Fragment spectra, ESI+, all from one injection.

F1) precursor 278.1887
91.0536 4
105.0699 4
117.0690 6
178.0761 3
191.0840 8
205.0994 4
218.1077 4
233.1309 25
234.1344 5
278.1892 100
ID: Ion formula C20H24N+; adduct and structure open. Class: Dibenzocycloheptenes. Observed at 199 s.
Assigned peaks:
91.0536 C7H7+
105.0699 C8H9+
117.0690 C9H9+
191.0840 C15H11+ loss of C5H13N
205.0994 C16H13+ loss of C4H11N
233.1309 C18H17+ loss of C2H7N
278.1892 C20H24N+ precursor

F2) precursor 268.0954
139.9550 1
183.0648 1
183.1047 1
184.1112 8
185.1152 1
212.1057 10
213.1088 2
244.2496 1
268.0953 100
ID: Ion formula C16H14NO3+; adduct and structure open. Observed at 238 s.
Assigned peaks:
184.1112 C13H14N+ loss of C3O3
212.1057 C14H14NO+ loss of C2O2
268.0953 C16H14NO3+ precursor
Possible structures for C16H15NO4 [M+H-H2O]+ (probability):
Coumarin 343, O=C(O)c1cc2cc3c4c(c2oc1=O)CCCN4CCC3: 30%
other: 70%

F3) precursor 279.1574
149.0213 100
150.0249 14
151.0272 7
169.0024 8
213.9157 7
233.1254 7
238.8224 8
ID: Likely formula C16H22O4 ([M+H]+, ion C16H23O4+). Observed at 282 s.
Assigned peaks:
149.0213 C8H5O3+
Possible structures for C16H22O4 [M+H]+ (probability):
Dibutyl phthalate, CCCCOC(=O)c1ccccc1C(=O)OCCCC: 29%
Diisobutyl phthalate, CC(C)COC(=O)c1ccccc1C(=O)OCC(C)C: 6%
Octyl hydrogen phthalate, CCCCCCCCOC(=O)c1ccccc1C(=O)O: 3%
other: 62%

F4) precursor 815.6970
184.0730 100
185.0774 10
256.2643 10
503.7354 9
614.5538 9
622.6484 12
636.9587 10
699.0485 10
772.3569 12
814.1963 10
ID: SM 42:1;O2, C47H95N2O6P, [M+H]+; sphingomyelin by its class-specific fragments. Observed at 303 s.
Assigned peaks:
256.2643 C16H34NO+
622.6484 C41H84NO2+

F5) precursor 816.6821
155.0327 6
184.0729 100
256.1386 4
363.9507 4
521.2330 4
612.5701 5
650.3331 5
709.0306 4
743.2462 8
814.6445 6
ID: Level 3: PC O-39:1 | C47H94NO7P | [M+H]+. Sum composition; the individual chains are not resolved. Observed at 331 s.
Assigned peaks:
155.0327 C7H7O4+
184.0729 C5H15NO4P+

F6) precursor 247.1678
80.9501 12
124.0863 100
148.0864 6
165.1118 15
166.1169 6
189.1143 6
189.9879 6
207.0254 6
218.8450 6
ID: Ion formula C12H19N6+; adduct and structure open. Observed at 372 s.
Assigned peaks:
124.0863 C6H10N3+
148.0864 C8H10N3+ loss of C4H9N3
165.1118 C8H13N4+ loss of C4H6N2
189.1143 C10H13N4+ loss of C2H6N2

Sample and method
Species: Homo sapiens
Instrument: maXis
Sample: run type: standard
Title: DrugMetabolism
